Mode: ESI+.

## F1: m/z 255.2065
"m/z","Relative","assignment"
"58.0656","23.27","C3H8N+"
"70.0655","0.95","C4H8N+"
"80.9480","17.00",""
"82.9451","2.02",""
"84.0809","1.27","C5H10N+"
"84.9598","1.58",""
"86.0965","0.64",""
"110.0716","0.52",""
"116.0707","5.90","C5H10NO2+"
"120.0806","0.56",""
"123.1170","7.00","C9H15+"
"138.9065","0.98",""
"140.1435","5.87","C9H18N+"
"154.1224","2.52","C9H16NO+"
"180.9599","1.43",""
"182.1178","17.40","C10H16NO2+ (loss of C4H11N)"
"208.9551","16.63",""
"209.9563","5.78",""
"214.9034","1.05",""
"231.9713","4.07",""
"238.1798","5.83","C14H24NO2+ (loss of NH3)"
"255.2067","100.00","precursor"
Interpretation: The ion is C14H27N2O2+. RT 30 s.

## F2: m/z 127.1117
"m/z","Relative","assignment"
"56.9653","3.11",""
"67.0546","13.09","C5H7+ (loss of C3H8O)"
"69.0702","100.00","C5H9+ (loss of C3H6O)"
"70.0736","3.69",""
"71.0495","5.94","C4H7O+ (loss of C4H8)"
"81.0337","7.88",""
"81.0701","5.32","C6H9+ (loss of C2H6O)"
"84.9598","24.74",""
"85.0649","2.54",""
"100.0244","2.61",""
"102.9703","5.40",""
"105.0033","2.90",""
"109.0285","21.70",""
"109.1013","63.04","C8H13+ (loss of H2O)"
"110.1045","3.42",""
"120.9809","2.47",""
"127.1118","38.75","precursor"
Interpretation: The ion is C8H15O+. RT 132 s.
Ranked candidates for C8H14O [M+H]+: sulcatone, CC(=O)CCC=C(C)C (0.08); 5-Octen-2-one, CCC=CCCC(C)=O (0.05); 5-Methyl-5-hepten-2-one, CC=C(C)CCC(C)=O (0.05); not listed (0.82)

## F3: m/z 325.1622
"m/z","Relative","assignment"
"57.0704","4.85","C4H9+"
"67.0546","10.88","C5H7+"
"69.0704","4.10","C5H9+"
"80.9479","3.48",""
"81.0702","36.52","C6H9+"
"83.0104","3.25",""
"83.0855","4.16","C6H11+"
"93.0700","5.02","C7H9+"
"95.0855","11.74","C7H11+"
"105.0699","3.86","C8H9+"
"107.0855","4.03","C8H11+"
"109.1014","10.47","C8H13+"
"121.1012","10.54","C9H13+"
"123.1169","85.64","C9H15+"
"124.1202","4.21",""
"135.1168","8.40","C10H15+"
"137.0965","4.69","C9H13O+"
"145.1013","3.20",""
"159.1171","3.31",""
"243.1585","3.55","C13H23O4+ (loss of C2H3NaO2)"
"265.1414","35.35","C13H22NaO4+ (loss of C2H4O2)"
"325.1622","100.00","precursor"
Interpretation: Likely formula C15H26O6 ([M+Na]+, ion C15H26NaO6+). RT 226 s.
Ranked candidates for C15H26O6 [M+Na]+: (3,6-diacetyloxy-2,4-dimethylheptyl) acetate, CC(=O)OCC(C)C(OC(C)=O)C(C)CC(C)OC(C)=O (0.05); [(3R,4S,6R)-4,6-diacetyloxy-7-methyloctan-3-yl] acetate, CCC(OC(C)=O)C(CC(OC(C)=O)C(C)C)OC(C)=O (0.04); CCCCCC(OC(C)=O)C(CCOC(C)=O)OC(C)=O (in silico) (0.03); not listed (0.88)

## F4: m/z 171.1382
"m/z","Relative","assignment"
"61.0289","14.42","C2H5O2+"
"67.0546","7.42","C5H7+"
"69.0702","19.56","C5H9+"
"71.0494","7.04","C4H7O+"
"72.0447","11.73",""
"81.0701","8.30","C6H9+ (loss of C4H10O2)"
"83.0857","10.80","C6H11+ (loss of C4H8O2)"
"88.9527","15.30",""
"89.0711","15.97",""
"93.0700","9.19","C7H9+ (loss of C3H10O2)"
"95.0856","29.81","C7H11+ (loss of C3H8O2)"
"97.0648","7.23","C6H9O+ (loss of C4H10O)"
"100.1123","9.40",""
"107.0857","12.95","C8H11+ (loss of C2H8O2)"
"109.1013","100.00","C8H13+ (loss of C2H6O2)"
"111.0807","11.77","C7H11O+ (loss of C3H8O)"
"111.1169","7.97","C8H15+ (loss of C2H4O2)"
"113.0962","14.43","C7H13O+ (loss of C3H6O)"
"130.9666","9.85",""
"135.1169","19.40","C10H15+ (loss of 2 H2O)"
"148.9772","21.81",""
"153.1276","32.89","C10H17O+ (loss of H2O)"
Interpretation: Likely formula C10H18O2 ([M+H]+, ion C10H19O2+). RT 161 s.

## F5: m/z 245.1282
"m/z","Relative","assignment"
"55.0548","2.63",""
"80.0497","5.23","C5H6N+"
"84.9597","2.13",""
"86.0964","6.59","C5H12N+"
"93.0700","2.41",""
"95.0857","2.94",""
"108.0811","12.23","C7H10N+"
"109.1016","3.96",""
"120.0809","19.69","C8H10N+"
"160.0758","8.58","C10H10NO+ (loss of C4H7NO)"
"172.1120","6.47","C12H14N+ (loss of C2H3NO2)"
"174.0915","9.15","C11H12NO+ (loss of C3H5NO)"
"188.1081","2.27",""
"188.1648","2.18",""
"189.1387","5.14","C12H17N2+ (loss of C2O2)"
"200.1068","13.93","C13H14NO+ (loss of CH3NO)"
"201.1303","10.04",""
"217.1340","100.00","C13H17N2O+ (loss of CO)"
"218.1377","6.95",""
"227.1196","12.47",""
"240.9099","5.72",""
"245.1292","80.19","precursor"
Interpretation: The ion is C14H17N2O2+. RT 172 s.

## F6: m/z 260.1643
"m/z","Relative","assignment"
"57.0703","2.65",""
"94.0652","44.70","C6H8N+"
"111.0442","100.00","C6H7O2+"
"112.0475","2.42",""
"146.0602","13.17","C9H8NO+"
"158.0967","4.86","C11H12N+"
"186.0915","13.15","C12H12NO+ (loss of C4H10O)"
"204.1022","15.82","C12H14NO2+ (loss of C4H8)"
"260.1647","17.49","precursor"
Interpretation: Likely formula C16H21NO2 ([M+H]+, ion C16H22NO2+). RT 251 s.

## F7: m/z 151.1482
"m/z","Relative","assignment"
"56.9653","11.08",""
"67.0546","18.33","C5H7+ (loss of C6H12)"
"69.0702","8.29","C5H9+ (loss of C6H10)"
"81.0701","27.98","C6H9+ (loss of C5H10)"
"86.9929","9.77",""
"87.0043","11.27",""
"89.0598","11.27",""
"93.0701","13.39","C7H9+ (loss of C4H10)"
"95.0856","100.00","C7H11+ (loss of C4H8)"
"100.0244","40.87",""
"105.0034","22.18",""
"107.0858","9.23","C8H11+ (loss of C3H8)"
"109.0649","22.18",""
"109.1013","73.19","C8H13+ (loss of C3H6)"
"110.0086","9.78",""
"118.0350","14.09",""
"123.0804","8.21",""
"123.1166","9.56","C9H15+ (loss of C2H4)"
"128.0193","76.22",""
"129.0207","9.25",""
"146.0300","15.16",""
"151.1483","27.81","precursor"
Interpretation: The ion is C11H19+. RT 176 s.

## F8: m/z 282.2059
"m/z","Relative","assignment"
"57.0706","24.48","C4H9+"
"67.0549","17.56","C5H7+"
"69.0704","24.69","C5H9+"
"81.0704","24.69","C6H9+"
"93.0704","17.64","C7H9+"
"95.0855","34.77","C7H11+"
"97.0652","10.48","C6H9O+"
"107.0859","25.04","C8H11+"
"109.1016","35.56","C8H13+"
"113.0604","16.49","C6H9O2+"
"119.0861","23.76","C9H11+"
"121.1011","32.09","C9H13+"
"123.0807","51.73","C8H11O+"
"135.1173","20.45","C10H15+"
"137.0959","15.38","C9H13O+"
"147.1175","10.08","C11H15+"
"149.1334","11.08","C11H17+"
"159.1173","18.88",""
"205.1227","100.00","C13H17O2+ (loss of C3H11NO)"
"208.1339","20.04","C12H18NO2+ (loss of C4H10O)"
"236.2021","23.27","C15H26NO+ (loss of CH2O2)"
"264.1965","22.59","C16H26NO2+ (loss of H2O)"
Interpretation: The ion is C16H28NO3+. RT 203 s.

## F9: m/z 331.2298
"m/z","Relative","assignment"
"55.0548","23.08","C4H7+"
"57.0705","27.73","C4H9+"
"67.0544","42.72","C5H7+"
"69.0702","47.90","C5H9+"
"71.0860","14.18","C5H11+"
"81.0703","100.00","C6H9+"
"83.0859","42.65","C6H11+"
"87.0265","53.91","C4H7S+"
"91.0545","21.07","C7H7+"
"93.0700","28.47","C7H9+"
"95.0857","94.68","C7H11+"
"97.1013","24.37","C7H13+"
"109.1014","67.87","C8H13+"
"121.1014","26.61","C9H13+"
"123.1171","28.44","C9H15+"
"129.0736","35.64","C7H13S+"
"149.1330","13.75","C11H17+"
"289.1540","52.39",""
"291.1943","12.85",""
"295.2071","44.17",""
"313.2196","25.00",""
"331.2251","68.26",""
Interpretation: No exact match. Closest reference: FA 18:1;O2 ([M+H]+ 315.2530), shifted by +15.9772 (+S -O). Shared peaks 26, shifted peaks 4. Ion C18H35O3S+, neutral C18H34O3S. The formula is firmer than the structure. RT 259 s.

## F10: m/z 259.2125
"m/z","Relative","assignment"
"55.0184","10.39","C3H3O+"
"60.0561","72.02",""
"83.0494","7.37","C5H7O+"
"84.0446","20.40","C4H6NO+"
"95.0855","10.82","C7H11+"
"97.0648","12.11","C6H9O+"
"97.1012","8.40","C7H13+"
"107.0492","9.67","C7H7O+"
"114.0663","100.00","C4H8N3O+"
"114.1278","22.85","C7H16N+"
"123.0806","7.46","C8H11O+"
"137.0964","15.75","C9H13O+"
"142.1230","12.98","C8H16NO+"
"149.0964","19.56",""
"168.1384","95.26","C10H18NO+ (loss of C2H9N3O)"
"177.0912","12.29",""
"200.1648","33.81","C11H22NO2+ (loss of CH5N3)"
"207.1381","46.04",""
"210.1601","35.21","C11H20N3O+ (loss of CH7NO)"
"225.1485","30.40",""
"242.1866","9.84","C12H24N3O2+ (loss of NH3)"
"259.2126","83.84","precursor"
Interpretation: The ion is C12H27N4O2+. RT 140 s.

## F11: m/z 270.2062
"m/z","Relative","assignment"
"57.0703","9.03","C4H9+"
"81.0702","5.19","C6H9+"
"83.0857","6.14","C6H11+"
"95.0855","8.41","C7H11+"
"109.1014","19.98","C8H13+"
"119.0857","19.40","C9H11+"
"125.0964","4.85","C8H13O+"
"135.1017","6.23","C6H15O3+"
"137.0965","5.82","C9H13O+"
"139.0756","12.49","C8H11O2+"
"149.1328","10.74","C11H17+"
"151.1483","11.17","C11H19+"
"167.1433","11.25","C11H19O+"
"177.1278","8.89","C12H17O+ (loss of C3H11NO2)"
"195.1382","100.00","C12H19O2+ (loss of C3H9NO)"
"196.1414","5.10",""
"207.1744","6.73","C14H23O+ (loss of CH5NO2)"
"225.1853","4.26","C14H25O2+ (loss of CH3NO)"
"229.1618","6.03",""
"235.1691","5.51","C15H23O2+ (loss of H2O + NH3)"
"253.1800","66.46","C15H25O3+ (loss of NH3)"
"254.1834","4.84",""
Interpretation: Likely formula C15H24O3 ([M+NH4]+, ion C15H28NO3+). RT 229 s.

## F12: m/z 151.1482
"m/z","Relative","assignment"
"57.0704","27.08","C4H9+ (loss of C7H10)"
"67.0546","7.67","C5H7+ (loss of C6H12)"
"81.0701","18.63","C6H9+ (loss of C5H10)"
"86.9930","8.33",""
"87.0041","13.73",""
"88.0043","13.21",""
"88.0234","6.77",""
"89.0599","10.39",""
"93.0699","7.35","C7H9+ (loss of C4H10)"
"95.0856","58.74","C7H11+ (loss of C4H8)"
"97.0097","9.24",""
"100.0244","28.69",""
"105.0033","12.95",""
"105.0700","7.24",""
"107.0856","22.97","C8H11+ (loss of C3H8)"
"109.1013","63.67","C8H13+ (loss of C3H6)"
"118.0352","10.86",""
"123.1169","20.13","C9H15+ (loss of C2H4)"
"128.0193","59.03",""
"129.0202","6.70",""
"146.0301","11.24",""
"151.1484","100.00","precursor"
Interpretation: The ion is C11H19+. RT 202 s.

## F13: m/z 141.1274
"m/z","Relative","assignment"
"55.0548","17.21","C4H7+ (loss of C5H10O)"
"57.0340","2.47",""
"57.0704","3.83",""
"67.0546","3.11",""
"72.9374","4.25",""
"81.0701","22.57","C6H9+ (loss of C3H8O)"
"83.0857","100.00","C6H11+ (loss of C3H6O)"
"84.0890","4.30",""
"85.0651","2.22",""
"90.9478","2.98",""
"95.0856","7.37","C7H11+ (loss of C2H6O)"
"100.0242","2.72",""
"113.9638","12.33",""
"117.9904","2.69",""
"123.1169","67.19","C9H15+ (loss of H2O)"
"124.1202","5.01",""
"131.9744","4.57",""
"141.1277","4.71","precursor"
Interpretation: Likely formula C9H16O ([M+H]+, ion C9H17O+). RT 162 s.

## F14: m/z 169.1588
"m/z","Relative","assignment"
"55.0547","15.00","C4H7+"
"57.0340","34.47","C3H5O+"
"57.0704","86.04","C4H9+"
"67.0547","11.42","C5H7+"
"69.0703","100.00","C5H9+"
"71.0495","16.52","C4H7O+ (loss of C7H14)"
"71.0861","6.36","C5H11+ (loss of C6H10O)"
"73.0651","6.06","C4H9O+ (loss of C7H12)"
"81.0701","38.35","C6H9+ (loss of C5H12O)"
"83.0858","24.69","C6H11+ (loss of C5H10O)"
"85.0652","9.01","C5H9O+ (loss of C6H12)"
"95.0856","75.29","C7H11+ (loss of C4H10O)"
"97.1012","9.27","C7H13+ (loss of C4H8O)"
"109.0650","7.15",""
"109.1013","62.16","C8H13+ (loss of C3H8O)"
"111.1169","28.78","C8H15+ (loss of C3H6O)"
"113.0600","5.95",""
"123.1169","20.72","C9H15+ (loss of C2H6O)"
"128.9510","8.12",""
"151.1123","6.84",""
"151.1484","60.01","C11H19+ (loss of H2O)"
"169.1587","26.51","precursor"
Interpretation: Likely formula C11H20O ([M+H]+, ion C11H21O+). RT 213 s.
Ranked candidates for C11H20O [M+H]+: 4,8-Dimethylnona-3,7-dien-2-ol, CC(C)=CCCC(C)=CC(C)O (0.05); 5,7-dimethylnon-5-en-2-one, CCC(C)C=C(C)CCC(C)=O (0.05); 6,8-dimethylnon-5-en-2-one, CC(=O)CCC=C(C)CC(C)C (0.05); 5-methyldec-5-en-2-one, CCCCC=C(C)CCC(C)=O (0.05); not listed (0.80)

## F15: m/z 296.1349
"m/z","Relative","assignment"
"80.9483","2.94",""
"84.9602","4.92",""
"86.0966","66.94","C5H12N+"
"87.1003","2.78",""
"99.0443","5.19","C5H7O2+"
"117.0548","10.68","C5H9O3+"
"136.0627","6.45","C5H6N5+"
"136.0767","6.19","C8H10NO+"
"140.1439","5.14","C9H18N+"
"148.0620","100.00","C6H6N5+"
"149.0658","2.25",""
"180.0882","52.83","C7H10N5O+"
"182.0818","5.21","C9H12NO3+"
"296.1360","8.62","precursor"
Interpretation: Likely formula C12H17N5O4 ([M+H]+, ion C12H18N5O4+). RT 75 s.

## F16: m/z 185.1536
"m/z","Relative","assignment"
"57.0704","5.43","C4H9+"
"61.0289","17.94","C2H5O2+"
"67.0546","5.63","C5H7+"
"69.0702","32.23","C5H9+"
"73.0651","4.19","C4H9O+"
"81.0701","10.11","C6H9+"
"83.0857","23.99","C6H11+"
"84.9599","11.70",""
"85.0649","35.35","C5H9O+"
"93.0699","4.46","C7H9+ (loss of C4H12O2)"
"95.0856","10.79","C7H11+ (loss of C4H10O2)"
"97.0649","5.86","C6H9O+ (loss of C5H12O)"
"98.9842","4.24",""
"107.0856","19.76","C8H11+ (loss of C3H10O2)"
"109.1013","32.10","C8H13+ (loss of C3H8O2)"
"111.0804","4.55","C7H11O+ (loss of C4H10O)"
"121.1013","9.30","C9H13+ (loss of C2H8O2)"
"123.1169","100.00","C9H15+ (loss of C2H6O2)"
"124.1202","3.71",""
"127.1118","19.27","C8H15O+ (loss of C3H6O)"
"149.1327","20.80","C11H17+ (loss of 2 H2O)"
"167.1432","23.77","C11H19O+ (loss of H2O)"
Interpretation: Likely formula C11H20O2 ([M+H]+, ion C11H21O2+). RT 180 s.

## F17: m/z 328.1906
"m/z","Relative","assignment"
"59.0608","3.17",""
"81.0701","3.69","C6H9+"
"101.0710","12.11",""
"105.0700","46.14","C8H9+"
"113.0598","14.50","C6H9O2+"
"123.1170","3.36","C9H15+"
"130.0652","7.73","C9H8N+"
"134.0966","4.82","C9H12N+"
"148.0759","9.55","C9H10NO+"
"153.0913","6.41","C9H13O2+"
"162.0918","3.69","C10H12NO+"
"174.1279","10.93","C12H16N+"
"192.0654","3.50","C10H10NO3+"
"194.1178","3.78","C11H16NO2+"
"202.1073","3.00",""
"216.1389","18.88","C14H18NO+"
"242.1549","3.58","C16H20NO+ (loss of C4H6O2)"
"244.1693","4.67","C16H22NO+ (loss of C4H4O2)"
"252.1384","5.33","C17H18NO+ (loss of C3H8O2)"
"286.1800","35.21","C18H24NO2+ (loss of C2H2O)"
"295.1433","7.20",""
"328.1909","100.00","precursor"
Interpretation: The ion is C20H26NO3+. RT 197 s.

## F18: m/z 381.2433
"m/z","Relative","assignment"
"74.0966","9.44",""
"81.0700","9.43","C6H9+"
"93.0701","9.10","C7H9+"
"95.0493","24.50","C6H7O+"
"95.0856","10.22","C7H11+"
"105.0699","10.42","C8H9+"
"107.0854","9.50","C8H11+"
"109.0652","9.14","C7H9O+"
"119.0856","12.29","C9H11+"
"121.1015","8.61","C9H13+"
"131.0858","7.85","C10H11+"
"133.1017","10.06","C10H13+"
"145.1010","13.48","C11H13+"
"147.0804","13.04","C10H11O+"
"151.0761","12.16","C9H11O2+"
"157.1020","8.28","C12H13+"
"159.1168","8.47","C12H15+"
"161.0962","11.60","C11H13O+"
"171.1172","7.81","C13H15+"
"173.0963","24.49","C12H13O+"
"173.1322","9.35","C13H17+"
"381.2432","100.00","precursor"
Interpretation: The ion is C25H33O3+. RT 200 s.

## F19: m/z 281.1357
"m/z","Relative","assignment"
"57.0703","15.17","C4H9+"
"69.0702","3.68","C5H9+"
"81.0700","11.80","C6H9+"
"83.0493","3.56","C5H7O+"
"85.0648","4.13","C5H9O+"
"95.0857","11.28","C7H11+"
"107.0859","12.15","C8H11+"
"109.1011","10.88","C8H13+"
"119.0858","6.01","C9H11+"
"121.1015","3.90","C9H13+"
"123.0804","5.82","C8H11O+"
"123.1167","13.99","C9H15+"
"133.1016","10.70","C10H13+"
"135.0803","4.03","C9H11O+"
"135.1172","3.85","C10H15+"
"145.1010","5.37","C11H13+"
"163.0759","4.20","C10H11O2+"
"202.1080","6.29",""
"207.1370","3.57","C11H20NaO2+ (loss of C2H2O3)"
"219.1367","4.87","C12H20NaO2+ (loss of CH2O3)"
"263.1643","5.61",""
"281.1355","100.00","precursor"
Interpretation: The ion is C13H22NaO5+. This ion alone may not settle the call. RT 187 s.

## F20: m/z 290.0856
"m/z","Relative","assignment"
"72.0811","4.16","C4H10N+"
"74.0604","2.28",""
"80.9481","19.49",""
"82.9451","2.06",""
"86.0966","14.60",""
"157.1338","6.68",""
"164.9207","12.85",""
"173.1288","2.92",""
"174.0389","100.00","C5H5N5NaO+"
"175.0229","2.13",""
"175.0433","2.10",""
"222.8794","2.19",""
"290.0854","9.28","precursor"
Interpretation: Likely formula C10H13N5O4 ([M+Na]+, ion C10H13N5NaO4+). RT 25 s.
Ranked candidates for C10H13N5O4 [M+Na]+: 2'-Deoxyguanosine, N=c1nc(O)c2ncn(C3CC(O)C(CO)O3)c2[nH]1 (0.17); Nc1nc(=O)c2ncn(C3OC(CO)CC3O)c2[nH]1 (0.03); not listed (0.80)

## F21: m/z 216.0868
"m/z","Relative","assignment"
"70.0654","10.47","C4H8N+"
"80.9482","56.49",""
"84.9600","11.27",""
"86.0966","25.29","C5H12N+"
"116.1075","9.28","C6H14NO+ (loss of C3O4)"
"124.0756","11.61","C7H10NO+ (loss of C2H4O4)"
"130.9795","6.57",""
"134.8865","11.21",""
"138.0546","10.53","C7H8NO2+ (loss of C2H6O3)"
"151.9382","23.82",""
"152.0701","7.76","C8H10NO2+ (loss of CH2O2 + H2O)"
"155.0705","18.99","C8H11O3+ (loss of CH3NO2)"
"157.0261","8.73",""
"159.0505","7.76",""
"170.0813","45.97","C8H12NO3+ (loss of CH2O2)"
"175.0371","10.13",""
"189.0437","6.61",""
"192.9842","6.75",""
"193.0477","25.15",""
"198.0764","100.00","C9H12NO4+ (loss of H2O)"
"198.9757","26.03",""
"216.0880","6.71","precursor"
Interpretation: The ion is C9H14NO5+. RT 43 s.

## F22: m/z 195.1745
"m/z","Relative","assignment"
"57.0704","27.88","C4H9+"
"58.0656","2.48",""
"83.0493","2.24",""
"89.0598","2.22",""
"113.9639","3.11",""
"135.0443","6.56",""
"136.0476","2.53",""
"139.1119","100.00","C9H15O+ (loss of C4H8)"
"140.1153","4.70",""
"181.0884","4.68",""
"195.1746","55.57","precursor"
Interpretation: The ion is C13H23O+. RT 255 s.

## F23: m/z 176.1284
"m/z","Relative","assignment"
"55.0548","0.65","C4H7+"
"57.0340","1.29","C3H5O+"
"60.0813","26.54","C3H10N+"
"64.0162","4.04",""
"71.0495","2.44","C4H7O+"
"72.0811","6.36","C4H10N+"
"75.0444","1.54","C3H7O2+"
"80.9481","14.59",""
"82.9451","5.57",""
"84.9598","0.68",""
"85.0286","23.66","C4H5O2+ (loss of C4H13NO)"
"99.0445","0.58","C5H7O2+ (loss of C3H11NO)"
"116.1070","0.57","C6H14NO+ (loss of C2H4O2)"
"117.0548","27.44","C5H9O3+ (loss of C3H9N)"
"118.0581","0.70",""
"119.9879","1.37",""
"120.9884","0.56",""
"130.0166","0.74",""
"136.0013","0.62",""
"137.9984","1.17",""
"154.0116","0.77",""
"176.1284","100.00","precursor"
Interpretation: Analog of Carnitine (C[N+](C)(C)CC(O)CC(=O)[O-]); mass difference +14.0157, +CH2. 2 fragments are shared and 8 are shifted. That gives C8H17NO3 ([M+H]+). Treat the relationship as a lead only. RT 20 s.

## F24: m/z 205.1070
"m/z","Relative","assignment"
"59.0496","100.00","C3H7O+"
"69.0338","14.38",""
"87.0442","78.42","C4H7O2+"
"101.0598","66.94","C5H9O2+"
"105.0547","5.86","C4H9O3+"
"113.0598","7.87","C6H9O2+ (loss of C3H8O3)"
"119.0704","35.06","C5H11O3+ (loss of C4H6O2)"
"123.1170","3.19",""
"129.0912","3.87",""
"161.0991","6.70",""
"169.1222","3.00",""
Interpretation: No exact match. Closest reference: Ethylene glycol diglycidyl ether, C(COCC1CO1)OCC1CO1 ([M+H]+ 175.0965), shifted by +30.0106 (+CH2O). (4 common, 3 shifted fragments) Ion C9H17O5+, neutral C9H16O5. Treat the relationship as a lead only. RT 125 s.

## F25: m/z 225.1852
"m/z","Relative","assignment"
"57.0704","12.04","C4H9+"
"67.0546","5.76","C5H7+"
"69.0701","9.84","C5H9+"
"81.0703","8.18","C6H9+"
"83.0857","11.05","C6H11+"
"85.0650","17.13","C5H9O+"
"93.0700","6.82","C7H9+"
"95.0858","15.91","C7H11+"
"107.0857","22.94","C8H11+"
"109.1013","37.55","C8H13+"
"119.0856","15.59","C9H11+"
"121.1012","9.81","C9H13+"
"123.1172","10.08","C9H15+"
"127.1120","5.38","C8H15O+ (loss of C6H10O)"
"133.1015","11.10",""
"147.1171","6.00","C11H15+ (loss of C3H10O2)"
"149.1327","100.00","C11H17+ (loss of C3H8O2)"
"150.1357","6.08",""
"167.1435","5.58","C11H19O+ (loss of C3H6O)"
"169.0863","14.39",""
"189.1640","10.61","C14H21+ (loss of 2 H2O)"
"207.1746","5.74","C14H23O+ (loss of H2O)"
Interpretation: Likely formula C14H24O2 ([M+H]+, ion C14H25O2+). RT 228 s.

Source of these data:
Source given for the study: environmental samples
MS platform: Q Exactive
Preparation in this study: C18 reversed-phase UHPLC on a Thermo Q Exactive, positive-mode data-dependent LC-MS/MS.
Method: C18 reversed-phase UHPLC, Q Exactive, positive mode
Dataset: EMP 500 Metabolomics
